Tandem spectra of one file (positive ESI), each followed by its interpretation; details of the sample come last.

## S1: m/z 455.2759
m/z 57.034 I 48 = C3H5O+ | m/z 57.070 I 49 = C4H9+ | m/z 69.070 I 66 = C5H9+ | m/z 83.086 I 72 = C6H11+ | m/z 95.086 I 58 = C7H11+ | m/z 97.101 I 76 = C7H13+ | m/z 98.984 I 444 = H4O4P+ | m/z 155.010 I 1000 = C3H8O5P+ | m/z 173.021 I 151 = C3H10O6P+ | m/z 229.047 I 140 = C6H14O7P+
The ion is C21H44O8P+. It comes off at 323 s.

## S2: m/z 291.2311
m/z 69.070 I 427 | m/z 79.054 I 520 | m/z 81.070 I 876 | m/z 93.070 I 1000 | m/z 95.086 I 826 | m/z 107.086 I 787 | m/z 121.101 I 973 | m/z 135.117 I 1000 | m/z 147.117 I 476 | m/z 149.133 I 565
No annotation. It comes off at 324 s.

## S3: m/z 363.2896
m/z 69.070 I 131 = C5H9+ | m/z 83.086 I 109 = C6H11+ | m/z 97.101 I 84 = C7H13+ | m/z 123.044 I 1000 = C7H7O2+ | m/z 124.048 I 91 | m/z 137.060 I 213 = C8H9O2+ | m/z 149.060 I 316 = C9H9O2+ | m/z 163.075 I 494 = C10H11O2+ | m/z 177.091 I 68 = C11H13O2+ | m/z 345.279 I 90 = C23H37O2+ loss of H2O
The ion is C23H39O3+. It comes off at 324 s.

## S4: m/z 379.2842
m/z 81.070 I 42 = C6H9+ | m/z 95.086 I 55 = C7H11+ | m/z 111.044 I 36 | m/z 123.044 I 1000 = C7H7O2+ | m/z 124.048 I 85 | m/z 149.060 I 44 = C9H9O2+ | m/z 163.075 I 36 | m/z 333.279 I 36 | m/z 361.274 I 405 = C23H37O3+ loss of H2O | m/z 362.277 I 131
The ion is C23H39O4+. It comes off at 325 s.

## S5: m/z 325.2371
m/z 71.086 I 181 = C5H11+ | m/z 81.070 I 105 = C6H9+ | m/z 95.086 I 100 = C7H11+ | m/z 97.101 I 128 = C7H13+ | m/z 99.080 I 103 = C6H11O+ | m/z 107.086 I 95 = C8H11+ | m/z 125.096 I 124 = C8H13O+ | m/z 264.268 I 93 | m/z 293.211 I 1000 = C18H29O3+ loss of CH4O | m/z 294.214 I 250
The ion is C19H33O4+. This ion alone may not settle the call. It comes off at 326 s.

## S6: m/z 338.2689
m/z 60.045 I 177 = C2H6NO+ | m/z 67.055 I 246 = C5H7+ | m/z 69.070 I 131 = C5H9+ | m/z 81.070 I 434 = C6H9+ | m/z 95.086 I 430 = C7H11+ | m/z 100.112 I 153 = C6H14N+ | m/z 109.101 I 231 = C8H13+ | m/z 123.117 I 119 = C9H15+ | m/z 296.258 I 262 = C18H34NO2+ loss of C2H2O | m/z 338.269 I 1000 = precursor
The ion is C20H36NO3+. It comes off at 326 s.

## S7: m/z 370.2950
m/z 62.060 I 1000 = C2H8NO+ | m/z 67.055 I 465 = C5H7+ | m/z 81.070 I 878 = C6H9+ | m/z 93.070 I 572 = C7H9+ | m/z 95.086 I 853 = C7H11+ | m/z 107.086 I 478 = C8H11+ | m/z 109.101 I 549 = C8H13+ | m/z 119.086 I 414 = C9H11+ | m/z 121.101 I 552 = C9H13+ | m/z 133.101 I 438 = C10H13+
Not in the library, but it fragments like Ala-C16:0 (CCCCCCCCCCCCCCCC(=O)NC(C)C(=O)O) offset by +42.0106 = +C2H2O. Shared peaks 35, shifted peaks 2. Formula C21H39NO4, [M+H]+. Treat the relationship as a lead only. It comes off at 327 s.

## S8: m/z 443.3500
m/z 95.086 I 597 = C7H11+ | m/z 97.065 I 1000 = C6H9O+ | m/z 109.101 I 455 = C8H13+ | m/z 151.075 I 778 = C9H11O2+ | m/z 159.117 I 586 = C12H15+ | m/z 173.133 I 488 = C13H17+ | m/z 175.148 I 548 = C13H19+ | m/z 177.164 I 586 = C13H21+ | m/z 189.164 I 483 = C14H21+ | m/z 425.342 I 572 = C29H45O2+ loss of H2O
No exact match. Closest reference: 22-Hydoxy-2-hopen-1-one, CC(C)(O)C1CCC2(C)C1CCC1(C)C2CCC2C3(C)C(=O)C=CC(C)(C)C3CCC21C ([M+H]+ 441.3727), shifted by +1.9793 (+O -CH2). 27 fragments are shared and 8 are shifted. Likely C29H46O3, observed as [M+H]+. The link is tentative. It comes off at 327 s.

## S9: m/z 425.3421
m/z 95.086 I 439 = C7H11+ | m/z 107.086 I 368 = C8H11+ | m/z 109.101 I 413 = C8H13+ | m/z 121.101 I 340 = C9H13+ | m/z 133.101 I 303 = C10H13+ | m/z 149.096 I 312 = C10H13O+ | m/z 151.075 I 892 = C9H11O2+ | m/z 161.132 I 381 = C12H17+ | m/z 187.148 I 351 = C14H19+ | m/z 205.159 I 1000 = C14H21O+
The ion is C29H45O2+. It comes off at 327 s.
Possible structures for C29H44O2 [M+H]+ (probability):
- 11% CC1(C)CCC2=C(C1)C1CCC3C4(C)CCC(=O)C(C)(C)C4CCC3(C)C1(C)CC2=O (in silico)
- 9% alpha-Tocotrienol, CC(C)=CCCC(C)=CCCC(C)=CCCC1(C)CCc2c(C)c(O)c(C)c(C)c2O1
- 80% not listed

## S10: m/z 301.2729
m/z 57.070 I 828 = C4H9+ | m/z 69.070 I 792 = C5H9+ | m/z 71.086 I 730 = C5H11+ | m/z 81.070 I 821 = C6H9+ | m/z 83.086 I 684 = C6H11+ | m/z 95.086 I 1000 = C7H11+ | m/z 97.101 I 701 = C7H13+ | m/z 133.101 I 769 = C10H13+ | m/z 135.117 I 713 = C10H15+ | m/z 173.133 I 658
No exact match. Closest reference: FA 18:2;O ([M+H]+ 297.2424), shifted by +4.0313 (+H4). 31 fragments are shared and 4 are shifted. Formula C18H36O3, [M+H]+. Reads as four more hydrogens. The scaffold is a hypothesis. It comes off at 329 s.

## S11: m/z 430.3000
m/z 56.050 I 317 = C3H6N+ | m/z 74.024 I 422 = C2H4NO2+ | m/z 75.027 I 277 = C3H7S+ | m/z 119.086 I 364 = C9H11+ | m/z 149.027 I 173 = C5H9O3S+ | m/z 149.096 I 232 = C10H13O+ | m/z 165.091 I 195 = C10H13O2+ | m/z 166.053 I 1000 = C5H12NO3S+ | m/z 366.300 I 739 = C22H40NO3+ loss of CH4OS | m/z 367.303 I 203
Likely formula C23H43NO4S ([M+H]+, ion C23H44NO4S+). It comes off at 329 s.

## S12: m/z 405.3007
m/z 81.070 I 140 = C6H9+ | m/z 95.086 I 158 = C7H11+ | m/z 121.101 I 162 = C9H13+ | m/z 123.044 I 1000 = C7H7O2+ | m/z 149.060 I 609 = C9H9O2+ | m/z 163.075 I 863 = C10H11O2+ | m/z 203.118 I 134 | m/z 349.191 I 254 | m/z 387.290 I 530 = C25H39O3+ loss of H2O | m/z 388.293 I 177
The ion is C25H41O4+. It comes off at 329 s.

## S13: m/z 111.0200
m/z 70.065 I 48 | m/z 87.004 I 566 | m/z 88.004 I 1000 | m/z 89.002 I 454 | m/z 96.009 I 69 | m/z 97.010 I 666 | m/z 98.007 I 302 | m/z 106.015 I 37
Unknown. It comes off at 330 s.

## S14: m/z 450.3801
m/z 57.034 I 448 = C3H5O+ | m/z 75.044 I 782 = C3H7O2+ | m/z 81.070 I 646 = C6H9+ | m/z 83.086 I 570 = C6H11+ | m/z 95.086 I 1000 = C7H11+ | m/z 97.101 I 916 = C7H13+ | m/z 109.101 I 588 = C8H13+ | m/z 110.081 I 292 | m/z 111.117 I 440 = C8H15+ | m/z 123.117 I 366 = C9H15+
Likely formula C24H48O6 ([M+NH4]+, ion C24H52NO6+). Likely class: Fatty Acyls. It comes off at 330 s.

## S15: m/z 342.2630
m/z 67.055 I 306 = C5H7+ | m/z 69.070 I 341 = C5H9+ | m/z 81.070 I 515 = C6H9+ | m/z 83.086 I 363 = C6H11+ | m/z 95.086 I 599 = C7H11+ | m/z 97.101 I 442 = C7H13+ | m/z 107.086 I 260 = C8H11+ | m/z 109.101 I 443 = C8H13+ | m/z 125.096 I 1000 = C8H13O+ | m/z 277.216 I 284 = C18H29O2+ loss of CH7NO2
Likely formula C19H32O4 ([M+NH4]+, ion C19H36NO4+). It comes off at 331 s.
Possible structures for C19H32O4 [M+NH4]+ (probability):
- 6% methyl 9-oxo-11-(3-pentyloxiran-2-ylidene)undecanoate, CCCCCC1OC1=CCC(=O)CCCCCCCC(=O)OC
- 94% not listed

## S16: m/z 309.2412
m/z 67.055 I 516 = C5H7+ | m/z 69.070 I 562 = C5H9+ | m/z 81.070 I 792 = C6H9+ | m/z 83.086 I 582 = C6H11+ | m/z 93.070 I 500 = C7H9+ | m/z 95.086 I 690 = C7H11+ | m/z 97.101 I 548 = C7H13+ | m/z 121.101 I 1000 = C9H13+ | m/z 135.117 I 807 = C10H15+ | m/z 277.216 I 993 = C18H29O2+ loss of CH4O
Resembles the [M+H-H2O]+ spectrum of FA 18:1;O methyl ester (m/z 295.2632); the precursor differs by +O -H2. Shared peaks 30, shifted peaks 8. That gives C19H33O3+. Probably CH2 oxidized to a carbonyl; the site is not known. The scaffold is a hypothesis. It comes off at 332 s.

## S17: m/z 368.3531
m/z 69.070 I 82 = C5H9+ | m/z 71.086 I 149 = C5H11+ | m/z 81.070 I 63 = C6H9+ | m/z 88.112 I 1000 = C5H14N+ | m/z 89.115 I 69 | m/z 95.086 I 68 = C7H11+ | m/z 106.050 I 73 | m/z 350.342 I 190 = C23H44NO+ loss of H2O | m/z 351.345 I 59 | m/z 368.353 I 277 = precursor
Likely formula C23H45NO2 ([M+H]+, ion C23H46NO2+). It comes off at 333 s.

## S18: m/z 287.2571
m/z 57.070 I 877 = C4H9+ | m/z 69.070 I 840 = C5H9+ | m/z 81.070 I 718 = C6H9+ | m/z 83.086 I 902 = C6H11+ | m/z 95.086 I 768 = C7H11+ | m/z 97.101 I 812 = C7H13+ | m/z 121.101 I 697 = C9H13+ | m/z 135.117 I 837 = C10H15+ | m/z 149.133 I 707 = C11H17+ | m/z 219.211 I 1000 = C16H27+ loss of CH8O3
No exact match. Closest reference: 16-hydroxypalmitic acid, O=C(O)CCCCCCCCCCCCCCCO ([M+H]+ 273.2424), shifted by +14.0157 (+CH2). (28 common, 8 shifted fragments) Likely C17H34O3, observed as [M+H]+. Likely change: one more CH2 (methylated form or homolog). It comes off at 334 s.

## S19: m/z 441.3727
m/z 95.085 I 1000 = C7H11+ | m/z 107.086 I 439 = C8H11+ | m/z 109.101 I 577 = C8H13+ | m/z 111.080 I 354 = C7H11O+ | m/z 121.101 I 462 = C9H13+ | m/z 135.117 I 461 = C10H15+ | m/z 149.133 I 379 = C11H17+ | m/z 161.132 I 363 = C12H17+ | m/z 163.148 I 521 = C12H19+ | m/z 203.180 I 487 = C15H23+
The ion is C30H49O2+. Likely class: Prenol lipids. It comes off at 335 s.

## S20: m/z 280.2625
m/z 67.055 I 520 = C5H7+ | m/z 69.070 I 634 = C5H9+ | m/z 81.070 I 1000 = C6H9+ | m/z 83.086 I 643 = C6H11+ | m/z 95.086 I 999 = C7H11+ | m/z 97.101 I 571 = C7H13+ | m/z 109.101 I 723 = C8H13+ | m/z 245.226 I 482 = C18H29+ loss of H2O + NH3 | m/z 263.236 I 459 = C18H31O+ loss of NH3 | m/z 280.263 I 446 = precursor
The ion is C18H34NO+. Likely class: Fatty Acyls. It comes off at 335 s.

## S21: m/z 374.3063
m/z 62.060 I 104 = C2H8NO+ | m/z 81.070 I 71 = C6H9+ | m/z 93.070 I 54 = C7H9+ | m/z 95.086 I 71 = C7H11+ | m/z 120.081 I 59 = C8H10N+ | m/z 121.065 I 1000 = C8H9O+ | m/z 122.068 I 92 | m/z 123.044 I 84 = C7H7O2+ | m/z 138.092 I 295 = C8H12NO+ | m/z 374.306 I 254 = precursor
The ion is C24H40NO2+. It comes off at 336 s.

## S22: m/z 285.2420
m/z 57.070 I 909 = C4H9+ | m/z 69.070 I 840 = C5H9+ | m/z 81.070 I 983 = C6H9+ | m/z 83.086 I 720 = C6H11+ | m/z 95.086 I 1000 = C7H11+ | m/z 97.101 I 716 = C7H13+ | m/z 109.101 I 802 = C8H13+ | m/z 113.096 I 693 | m/z 217.195 I 639 = C16H25+ loss of CH8O3 | m/z 271.227 I 771
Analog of Methyl 12-hydroxyoctadecanoate (CCCCCCC(O)CCCCCCCCCCC(=O)OC); mass difference -30.0470, -C2H6. (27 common, 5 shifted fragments) That gives C17H32O3 ([M+H]+). The scaffold is a hypothesis. It comes off at 337 s.

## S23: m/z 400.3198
m/z 81.070 I 91 = C6H9+ | m/z 95.086 I 99 = C7H11+ | m/z 120.081 I 81 | m/z 121.065 I 1000 = C8H9O+ | m/z 122.068 I 92 | m/z 138.092 I 328 = C8H12NO+ | m/z 166.086 I 76 | m/z 184.073 I 119 | m/z 278.175 I 58 | m/z 400.320 I 199 = precursor
[M+H]+ of C26H41NO2. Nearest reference: FA 18:2 amide of tyramine; the fit is partial. The chain is known only by its carbons and double bonds. It comes off at 340 s.

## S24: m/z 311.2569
m/z 67.055 I 499 = C5H7+ | m/z 69.070 I 474 = C5H9+ | m/z 71.086 I 728 = C5H11+ | m/z 81.070 I 872 = C6H9+ | m/z 95.085 I 976 = C7H11+ | m/z 99.080 I 589 = C6H11O+ | m/z 109.101 I 592 = C8H13+ | m/z 121.101 I 434 = C9H13+ | m/z 147.117 I 366 = C11H15+ | m/z 279.231 I 1000 = C18H31O2+ loss of CH4O
The ion is C19H35O3+. It comes off at 342 s.

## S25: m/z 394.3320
m/z 69.070 I 76 = C5H9+ | m/z 71.086 I 78 = C5H11+ | m/z 81.070 I 82 = C6H9+ | m/z 86.096 I 1000 = C5H12N+ | m/z 88.112 I 141 = C5H14N+ | m/z 95.086 I 83 = C7H11+ | m/z 123.044 I 82 | m/z 132.102 I 764 = C6H14NO2+ | m/z 364.321 I 73 | m/z 380.221 I 60
[M+H]+ of C24H43NO3. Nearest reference: FA 18:2 amide of leucine; the fit is partial. It comes off at 343 s.

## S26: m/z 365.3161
m/z 81.070 I 36 | m/z 85.076 I 1000 = C4H9N2+ | m/z 86.079 I 48 | m/z 89.060 I 54 | m/z 151.096 I 54 | m/z 264.269 I 31 | m/z 288.231 I 40 = C19H30NO+ loss of C3H11NO | m/z 323.269 I 120 = C19H35N2O2+ loss of C3H6
The ion is C22H41N2O2+. It comes off at 344 s.

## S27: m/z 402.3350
m/z 95.086 I 41 = C7H11+ | m/z 120.081 I 161 = C8H10N+ | m/z 121.065 I 1000 = C8H9O+ | m/z 122.068 I 86 | m/z 138.091 I 290 = C8H12NO+ | m/z 139.095 I 32 | m/z 166.086 I 110 = C9H12NO2+ | m/z 402.337 I 182 = precursor
Likely formula C26H43NO2 ([M+H]+, ion C26H44NO2+). It comes off at 346 s.

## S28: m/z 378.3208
m/z 57.070 I 277 = C4H9+ | m/z 70.065 I 376 | m/z 71.086 I 251 = C5H11+ | m/z 73.029 I 1000 = C3H5O2+ | m/z 85.101 I 189 = C6H13+ | m/z 89.060 I 342 | m/z 116.071 I 773 | m/z 133.086 I 102 | m/z 151.096 I 399 = C6H15O4+ | m/z 179.091 I 209 = C7H15O5+
The ion is C20H44NO5+. It comes off at 347 s.

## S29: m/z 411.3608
m/z 95.086 I 948 = C7H11+ | m/z 109.101 I 1000 = C8H13+ | m/z 121.101 I 609 = C9H13+ | m/z 135.117 I 820 = C10H15+ | m/z 147.117 I 612 = C11H15+ | m/z 149.133 I 630 = C11H17+ | m/z 175.148 I 545 = C13H19+ | m/z 189.164 I 594 = C14H21+ | m/z 203.180 I 959 = C15H23+ | m/z 411.363 I 813 = precursor
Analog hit: Beta-Boswellic acid | CC1CCC2(C)CCC3(C)C(=CCC4C5(C)CCC(O)C(C)(C(=O)O)C5CCC43C)C2C1C | [M+H-H2O]+ | delta -27.9949 | -CO. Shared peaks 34, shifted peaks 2. That gives C29H47O+. The link is tentative. It comes off at 348 s.

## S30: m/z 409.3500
m/z 95.085 I 947 = C7H11+ | m/z 107.086 I 406 = C8H11+ | m/z 109.101 I 1000 = C8H13+ | m/z 121.101 I 517 = C9H13+ | m/z 133.101 I 443 = C10H13+ | m/z 161.132 I 413 = C12H17+ | m/z 175.148 I 512 = C13H19+ | m/z 189.164 I 419 = C14H21+ | m/z 203.180 I 622 = C15H23+ | m/z 409.347 I 537 = precursor
The ion is C29H45O+. It comes off at 355 s.
Possible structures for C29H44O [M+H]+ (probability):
- 16% 24-Norursa-3,12-dien-11-one, CC1=CCCC2(C)C1CCC1(C)C2C(=O)C=C2C3C(C)C(C)CCC3(C)CCC21C
- 3% CC1(C)CCC2=C(C1)C1=CCC3C4(C)CCC(=O)C(C)(C)C4CCC3(C)C1(C)CC2 (in silico)
- 81% not listed

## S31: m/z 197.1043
m/z 74.097 I 358 | m/z 83.086 I 321 = C6H11+ | m/z 85.076 I 245 = C4H9N2+ | m/z 110.071 I 359 = C5H8N3+ loss of C3H5NO2 | m/z 112.087 I 299 = C5H10N3+ loss of C3H3NO2 | m/z 113.082 I 542 = C4H9N4+ loss of C4H4O2 | m/z 137.082 I 846 = C6H9N4+ loss of C2H4O2 | m/z 155.093 I 647 = C6H11N4O+ loss of C2H2O | m/z 156.175 I 400 | m/z 179.093 I 1000 = C8H11N4O+ loss of H2O
Likely formula C8H12N4O2 ([M+H]+, ion C8H13N4O2+). It comes off at 359 s.

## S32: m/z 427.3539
m/z 95.085 I 687 = C7H11+ | m/z 109.101 I 609 = C8H13+ | m/z 161.133 I 598 = C12H17+ | m/z 163.148 I 589 = C12H19+ | m/z 175.148 I 1000 = C13H19+ | m/z 177.164 I 761 = C13H21+ | m/z 189.164 I 921 = C14H21+ | m/z 201.164 I 891 = C15H21+ | m/z 215.180 I 884 = C16H23+ | m/z 409.346 I 721 = C29H45O+ loss of H2O
The ion is C29H47O2+. It comes off at 362 s.

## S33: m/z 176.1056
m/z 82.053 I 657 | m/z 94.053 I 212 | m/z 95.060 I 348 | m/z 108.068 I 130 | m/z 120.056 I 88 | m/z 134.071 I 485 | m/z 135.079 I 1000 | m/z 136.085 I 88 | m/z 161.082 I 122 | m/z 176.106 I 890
The ion is C9H15NNaO+. This ion alone may not settle the call. It comes off at 390 s.

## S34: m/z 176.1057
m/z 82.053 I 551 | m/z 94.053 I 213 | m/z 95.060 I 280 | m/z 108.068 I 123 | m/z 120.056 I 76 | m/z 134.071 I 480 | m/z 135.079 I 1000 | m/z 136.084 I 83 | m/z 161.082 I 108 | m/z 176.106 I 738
The ion is C9H15NNaO+. This ion alone may not settle the call. It comes off at 410 s.

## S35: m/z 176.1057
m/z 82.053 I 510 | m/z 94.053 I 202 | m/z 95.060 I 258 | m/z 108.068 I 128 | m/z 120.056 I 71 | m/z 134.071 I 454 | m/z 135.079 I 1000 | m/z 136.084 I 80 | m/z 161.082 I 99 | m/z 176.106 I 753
Unassigned. It comes off at 441 s.

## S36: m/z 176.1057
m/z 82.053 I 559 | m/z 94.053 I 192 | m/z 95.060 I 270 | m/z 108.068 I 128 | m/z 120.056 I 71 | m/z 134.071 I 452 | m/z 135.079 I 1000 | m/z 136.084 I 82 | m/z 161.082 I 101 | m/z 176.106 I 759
Unassigned. It comes off at 461 s.

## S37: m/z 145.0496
m/z 71.049 I 254 = C4H7O+ loss of C2H2O3 | m/z 81.034 I 109 = C5H5O+ loss of CH2O2 + H2O | m/z 84.960 I 152 | m/z 99.044 I 1000 = C5H7O2+ loss of CH2O2 | m/z 100.112 I 290 | m/z 118.968 I 108 | m/z 121.966 I 279 | m/z 122.019 I 559 | m/z 127.039 I 205 = C6H7O3+ loss of H2O | m/z 145.050 I 152 = precursor
The ion is C6H9O4+. It comes off at 510 s.

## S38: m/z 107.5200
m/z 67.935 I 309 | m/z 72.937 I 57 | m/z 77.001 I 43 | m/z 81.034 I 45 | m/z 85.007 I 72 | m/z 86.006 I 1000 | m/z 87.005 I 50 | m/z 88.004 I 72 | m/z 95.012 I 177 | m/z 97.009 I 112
Unassigned. It comes off at 516 s.

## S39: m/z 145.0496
m/z 71.049 I 266 = C4H7O+ loss of C2H2O3 | m/z 81.034 I 121 = C5H5O+ loss of CH2O2 + H2O | m/z 84.960 I 170 | m/z 85.028 I 86 = C4H5O2+ loss of C2H4O2 | m/z 99.044 I 1000 = C5H7O2+ loss of CH2O2 | m/z 100.112 I 383 | m/z 121.966 I 243 | m/z 122.019 I 606 | m/z 127.039 I 219 = C6H7O3+ loss of H2O | m/z 145.050 I 136 = precursor
The ion is C6H9O4+. It comes off at 531 s.

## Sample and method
Sample origin: Mus musculus
Acquired on: Q Exactive
Study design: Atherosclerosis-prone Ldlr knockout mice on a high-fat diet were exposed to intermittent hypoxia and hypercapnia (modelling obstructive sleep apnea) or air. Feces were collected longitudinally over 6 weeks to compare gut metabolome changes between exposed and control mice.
This injection: material: feces; medium: high-fat diet; method: RPLC positive mode Q Exactive; time: age 10 weeks; health: healthy; genotype: Ldlr knockout; treatment: air (control)
Dataset: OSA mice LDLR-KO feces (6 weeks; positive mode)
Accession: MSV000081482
